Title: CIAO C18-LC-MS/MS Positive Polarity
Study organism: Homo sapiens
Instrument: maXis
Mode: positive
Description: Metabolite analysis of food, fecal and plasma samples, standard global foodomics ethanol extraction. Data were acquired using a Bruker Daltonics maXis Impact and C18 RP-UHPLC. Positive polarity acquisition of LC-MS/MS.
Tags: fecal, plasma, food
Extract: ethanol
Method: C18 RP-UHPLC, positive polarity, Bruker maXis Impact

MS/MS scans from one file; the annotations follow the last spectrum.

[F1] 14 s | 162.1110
60-100%: 102.0901 [C5H12NO+ loss of C2H4O2] 103.0378 [C4H7O3+ loss of C3H9N] 162.1110 [C7H16NO3+ precursor] | 25-60%: 85.0275 [C4H5O2+ loss of C3H11NO] | 5-25%: 86.0324 103.0932 | 0-5%: 60.0841 101.0599 104.0402 160.1202
[F2] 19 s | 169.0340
60-100%: 96.0181 [C3H2N3O+ loss of C2H3NO2] 141.0392 [C4H5N4O2+ loss of CO] 152.0075 | 25-60%: 98.0341 [C3H4N3O+ loss of C2HNO2] 126.0283 [C4H4N3O2+ loss of HNCO] 169.0343 [C5H5N4O3+ precursor] | 5-25%: 69.0089 [C2HN2O+] 70.0398 99.0165 [C3H3N2O2+ loss of C2H2N2O] 108.0168 123.0286 123.0798 124.0126 [C4H2N3O2+ loss of CH3NO] 151.0228 [C5H3N4O2+ loss of H2O] 153.0119 | 0-5%: 81.9579 82.0707 84.9590 95.0346 97.0144 108.0565 114.0271 127.0352
[F3] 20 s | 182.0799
60-100%: 91.0532 [C7H7+ benzyl/tropylium] | 25-60%: 95.0483 [C6H7O+ (piece *c1ccc(O)cc1)] 119.0481 [C8H7O+ loss of CH5NO2] 123.0427 136.0744 [C8H10NO+ tyrosine immonium] | 5-25%: 65.0389 [C5H5+] 92.0567 103.0527 [C8H7+ loss of CH5NO3] 107.0479 [C7H7O+ hydroxybenzyl] 118.0633 [C8H8N+ loss of CH2O2 + H2O] 120.0511 123.0784 124.0468 137.0777 147.0427 [C9H7O2+ loss of H2O + NH3] | 0-5%: 77.0382 [C6H5+ phenyl] 93.0547 94.0411 94.0646 95.0836 96.0505 97.9682 105.0429 108.0800 109.0635 [C7H9O+ (piece *Cc1ccc(O)cc1)] 117.0558 125.0592 165.0514 [C9H9O3+ loss of NH3]
[F4] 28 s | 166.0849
60-100%: 103.0530 [C8H7+ loss of CH5NO2] 120.0795 [C8H10N+ phenylalanine immonium] | 5-25%: 77.0380 79.0538 [C6H7+ (piece *c1ccccc1)] 91.0533 [C7H7+ benzyl/tropylium] 93.0689 [C7H9+ (piece *Cc1ccccc1)] 104.0563 121.0830 | 0-5%: 92.0559 102.0462 105.0437 107.0471 118.0637 119.0706
[F5] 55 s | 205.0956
60-100%: 118.0639 [C8H8N+ (piece *c1c[nH]c2ccccc12)] 146.0588 [C9H8NO+ loss of C2H5NO] | 25-60%: 132.0791 [C9H10N+ (piece *Cc1c[nH]c2ccccc12)] 142.0636 [C10H8N+ loss of CH5NO2] 143.0709 144.0784 [C10H10N+ loss of CH3NO2] | 5-25%: 91.0533 [C7H7+] 115.0526 [C9H7+ loss of C2H6N2O2] 116.0554 117.0577 119.0670 130.0631 [C9H8N+ indolylmethyl (quinolinium)] 147.0611 159.0897 [C10H11N2+ tryptophan immonium] 170.0580 [C11H8NO+ loss of H2O + NH3] 188.0695 [C11H10NO2+ loss of NH3] | 0-5%: 105.0697 127.0509 128.0476 131.0700 133.0826 140.0434 144.0414 145.0812 155.0591 171.0602 189.0694
[F6] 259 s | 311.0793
60-100%: 156.0752 [C6H10N3O2+] | 25-60%: 108.0431 [C6H6NO+] 156.0095 [C6H6NO2S+] | 5-25%: 92.0483 [C6H6N+] 154.0595 [C6H8N3O2+] 157.0780 173.0565 218.0206 [C6H8N3O4S+ loss of C6H7N] 245.1014 [C12H13N4O2+ loss of H2O2S] 311.0795 [C12H15N4O4S+ precursor] | 0-5%: 93.0546 99.0544 109.0467 124.0494 127.0488 141.0513 155.0667 157.0141 157.0479 158.0066 230.0775 246.1062
[F7] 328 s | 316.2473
60-100%: 85.0277 [C4H5O2+] | 5-25%: 86.0287 95.0854 [C7H11+] 97.0641 [C6H9O+] 111.0781 [C7H11O+] 121.0989 [C9H13+] 123.0803 139.0053 144.1008 [C7H14NO2+] 195.1357 257.1732 [C14H25O4+ loss of C3H9N] 316.2490 | 0-5%: 83.0481 101.0577 [C5H9O2+] 108.9972 109.0607 109.0999 [C8H13+] 119.0832 124.0830 149.1301 [C11H17+] 152.1134 153.0888 [C9H13O2+] 155.1404 157.0152 163.1118 [C11H15O+] 188.1522 195.1022 203.1123
[F8] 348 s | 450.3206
60-100%: 339.2670 [C24H35O+] 414.2988 [C26H40NO3+ loss of 2 H2O] | 25-60%: 161.1300 [C12H17+] 201.1617 [C15H21+] 321.2547 [C24H33+] | 5-25%: 95.0834 [C7H11+] 109.1007 [C8H13+] 123.0394 123.0783 133.0990 [C10H13+] 135.1155 [C10H15+] 149.1307 [C11H17+] 158.0797 [C7H12NO3+] 159.1162 [C12H15+] 163.1089 [C11H15O+] 175.1453 [C13H19+] 187.1458 [C14H19+] 189.1613 [C14H21+] 191.0652 199.1456 [C15H19+] 215.1784 [C16H23+] 227.1786 [C17H23+] 238.1442 252.1556 304.1899 [C18H26NO3+] 322.2575 340.2691 415.3012
[F9] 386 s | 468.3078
60-100%: 184.0710 [C5H15NO4P+] | 25-60%: 104.1056 [C5H14NO+] | 5-25%: 123.0396 123.0797 185.0726 209.0750 223.0932 251.0830 265.1038 267.1213 468.3084 [C22H47NO7P+ precursor] | 0-5%: 86.0959 [C5H12N+] 99.0420 113.0582 [C6H9O2+] 124.9971 137.0574 151.0739 165.0519 [C9H9O3+] 179.0686 179.1017 181.0818 195.0976 197.0772 235.1298 [C14H19O3+] 237.1093 253.1040 277.1377 295.1178
[F10] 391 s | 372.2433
60-100%: 372.2430 [C25H30N3+ precursor] | 5-25%: 356.2099 [C24H26N3+ loss of CH4] | 0-5%: 85.0271 95.0481 95.0832 [C7H11+] 97.0629 99.0447 107.0851 [C8H11+] 123.0390 123.0784 137.0972 147.1159 [C11H15+] 157.0196 163.1093 169.0855 179.1064 197.0758 209.0720 238.1122 265.1376 274.1924 278.1438 328.1882 357.2151 358.2190
[F11] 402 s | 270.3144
60-100%: 270.3139 [C18H40N+ precursor] | 25-60%: 186.2204 [C12H28N+ loss of C6H12] | 0-5%: 85.1002 91.0524 93.0681 95.0488 95.0842 98.0598 102.1272 [C6H16N+] 105.0682 109.0639 109.0998 111.0434 112.0826 114.1257 121.1002 123.0766 124.0849 133.1018 145.0999 149.0945 153.0943 155.0677 157.0215 161.1033 181.0805 184.2041 [C12H26N+ loss of C6H14] 187.2225
[F12] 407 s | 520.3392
60-100%: 184.0718 | 5-25%: 104.1058 [C5H14NO+] 124.9984 [C2H6O4P+] 185.0750 520.3391 [C26H51NO7P+ precursor] | 0-5%: 86.0956 [C5H12N+] 105.1092 166.0615 258.1089 337.2733 502.3292 [C26H49NO6P+ loss of H2O] 503.3307
[F13] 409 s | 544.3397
60-100%: 184.0719 | 25-60%: 104.1059 [C5H14NO+] | 5-25%: 124.9987 [C2H6O4P+] 185.0747 483.2476 544.3387 [C28H51NO7P+ precursor] | 0-5%: 86.0954 [C5H12N+] 105.1088 146.9798 166.0615 186.0764 258.1075 484.2530 526.3278 [C28H49NO6P+ loss of H2O] 527.3299
[F14] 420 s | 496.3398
60-100%: 184.0720 | 5-25%: 86.0955 [C5H12N+] 104.1058 [C5H14NO+] 124.9984 [C2H6O4P+] 185.0753 496.3397 [C24H51NO7P+ precursor] | 0-5%: 105.1092 166.0613 258.1086 313.2731 314.2761 478.3292 [C24H49NO6P+ loss of H2O] 479.3318
[F15] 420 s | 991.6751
60-100%: 496.3396 | 25-60%: 497.3433 | 5-25%: 104.1059 [C5H14NO+] 184.0720 478.3291 991.6760 | 0-5%: 185.0752 479.3356 498.3456 510.3583 518.3211 599.4414
[F16] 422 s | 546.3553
60-100%: 184.0718 [C5H15NO4P+] | 5-25%: 104.1059 [C5H14NO+] 124.9983 [C2H6O4P+] 185.0745 528.3428 [C28H51NO6P+ loss of H2O] 546.3542 [C28H53NO7P+ precursor] | 0-5%: 86.0959 105.1096 123.0401 166.0612 258.1091 363.2916 529.3440
[F17] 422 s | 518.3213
60-100%: 459.2478 [C21H41NaO7P+ loss of C3H9N] | 25-60%: 104.1063 [C5H14NO+] 184.0716 460.2518 | 5-25%: 86.0957 [C5H12N+] 123.0400 146.9800 [C2H5NaO4P+] 181.0813 255.1164 313.2726 [C19H37O3+] 518.3203 [C24H50NNaO7P+ precursor] | 0-5%: 97.0630 123.0779 125.0003 137.0548 162.9458 179.0698 179.1014 183.0593 193.0852 195.0971 237.1081 269.1385 271.1170 314.2774 415.2184 [C19H37NaO6P+] 461.2505 478.3243
[F18] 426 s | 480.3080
60-100%: 339.2892 [C21H39O3+] | 25-60%: 123.0409 308.2928 [C20H38NO+] 340.2929 | 5-25%: 83.0849 [C6H11+] 93.0686 [C7H9+] 95.0867 97.0634 [C6H9O+] 101.0589 [C5H9O2+] 123.0796 137.0578 161.0913 179.1054 [C11H15O2+] 181.0855 181.1243 193.0808 205.0838 [C12H13O3+] 209.0748 221.1126 223.0924 237.1132 251.1289 279.1202 291.1552 294.1369 295.1148 295.1525 307.1529
[F19] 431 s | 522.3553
60-100%: 184.0719 | 5-25%: 86.0955 [C5H12N+] 104.1058 [C5H14NO+] 124.9988 [C2H6O4P+] 185.0754 522.3553 [C26H53NO7P+ precursor] | 0-5%: 105.1093 166.0617 258.1093 339.2886 504.3453 505.3477
[F20] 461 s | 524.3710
60-100%: 184.0719 | 25-60%: 104.1058 [C5H14NO+] | 5-25%: 86.0955 [C5H12N+] 124.9981 [C2H6O4P+] 185.0750 524.3703 [C26H55NO7P+ precursor] | 0-5%: 105.1083 166.0614 258.1086 341.3044 506.3579 507.3634
[F21] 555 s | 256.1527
60-100%: 137.0946 [C9H13O+] | 25-60%: 123.0810 139.0740 [C8H11O2+] | 5-25%: 91.0539 [C7H7+] 95.0849 [C7H11+] 97.0652 [C6H9O+] 98.0581 [C5H8NO+] 99.0418 [C5H7O2+] 105.0662 107.0837 [C8H11+] 109.0645 [C7H9O+] 109.1005 [C8H13+] 119.0842 [C9H11+] 121.0972 122.0719 129.0692 [C10H9+] 130.0741 131.0831 [C10H11+] 133.0636 [C9H9O+] 135.0795 [C9H11O+] 138.0973 149.0936 [C10H13O+] 151.1080 159.1147 [C12H15+ loss of CH7NO4] 177.0946 179.1056 [C11H15O2+ loss of C2H7NO2] 191.1053 [C12H15O2+ loss of CH7NO2] 256.1535 [C13H22NO4+ precursor]
[F22] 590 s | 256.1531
60-100%: 137.0946 [C9H13O+] | 25-60%: 109.1001 [C8H13+] 139.0732 [C8H11O2+] | 5-25%: 93.0723 95.0841 [C7H11+] 97.0638 [C6H9O+] 98.0607 [C5H8NO+] 99.0422 [C5H7O2+] 105.0678 [C8H9+] 107.0840 [C8H11+] 109.0621 [C7H9O+] 111.0792 [C7H11O+] 113.0582 [C6H9O2+] 119.0841 [C9H11+] 121.0979 122.0702 123.0787 123.1154 [C9H15+] 133.0991 [C10H13+] 135.0785 [C9H11O+] 138.0987 149.0921 179.1059 [C11H15O2+ loss of C2H7NO2] 197.1205 256.1563 | 0-5%: 107.0474 [C7H7O+] 139.1066 177.1279

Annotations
F1 (162.1110): Ion formula C7H16NO3+; adduct and structure open.
F2 (169.0340): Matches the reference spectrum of Uric acid. Formula C5H4N4O3, ion [M+H]+, structure O=c1[nH]c(=O)c2[nH]c(=O)[nH]c2[nH]1.
F3 (182.0799): C9H11NO3, seen as [M+H]+. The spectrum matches Tyrosine, NC(Cc1ccc(O)cc1)C(=O)O (MSI level 2).
F4 (166.0849): Putatively Phenylalanine (C9H11NO2, [M+H]+): c1cccc(CC(N)C(=O)O)c1 A positional isomer or stereoisomer could give the same spectrum.
F5 (205.0956): Neutral formula C11H12N2O2 ([M+H]+); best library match Tryptophan, SMILES NC(Cc1c[nH]c2ccccc12)C(=O)O.
F6 (311.0793): Ion formula C12H15N4O4S+; adduct and structure open. Class: Benzene and substituted derivatives.
F7 (316.2473): [M+H]+ of CAR 10:0, C17H33NO4 (rule-based lipid annotation).
F8 (450.3206): Tentative: Glycoursodeoxycholic acid (C26H43NO5, [M+H]+), CC(CCC(=O)NCC(=O)O)C1CCC2C3C(O)CC4CC(O)CCC4(C)C3CCC12C, or a close isomer. The spectrum does not separate it from glycodeoxycholic acid (CC(CCC(=O)NCC(=O)O)C1CCC2C3CCC4CC(O)CCC4(C)C3CC(O)C12C). Compound class: Lipids and lipid-like molecules / Steroids and steroid derivatives.
F9 (468.3078): lysophosphatidylcholine; LPC 14:0; C22H46NO7P; [M+H]+. The spectrum gives chain length, not branching or attachment site.
F10 (372.2433): Ion formula C25H30N3+; adduct and structure open.
F11 (270.3144): Ion formula C18H40N+; adduct and structure open. Class: Organonitrogen compounds.
F12 (520.3392): LPC 18:2, C26H50NO7P, [M+H]+; lysophosphatidylcholine by its class-specific fragments. The chain is known only by its carbons and double bonds.
F13 (544.3397): Fragments are those of a lysophosphatidylcholine. Mass fits LPC 20:4, C28H50NO7P, as [M+H]+. The chain is known only by its carbons and double bonds.
F14 (496.3398): Fragments are those of a lysophosphatidylcholine. Mass fits LPC 16:0, C24H50NO7P, as [M+H]+.
F15 (991.6751): Ion formula C48H101N2O14P2+; adduct and structure open. Class: Glycerophospholipids.
F16 (546.3553): [M+H]+ of LPC 20:3, C28H52NO7P (rule-based lipid annotation). The chain is known only by its carbons and double bonds.
F17 (518.3213): [M+Na]+ of LPC 16:0, C24H50NO7P.
F18 (480.3080): lysophosphatidylethanolamine; LPE 18:1; C23H46NO7P; [M+H]+. The chain is known only by its carbons and double bonds.
F19 (522.3553): Lipid: LPC 18:1 (C26H52NO7P, [M+H]+). Double-bond position and branching are not determined.
F20 (524.3710): [M+H]+ of LPC 18:0, C26H54NO7P (rule-based lipid annotation). The spectrum gives chain length, not branching or attachment site.
F21 (256.1527): Ion formula C13H22NO4+; adduct and structure open.
F22 (256.1531): Ion formula C13H22NO4+; adduct and structure open.
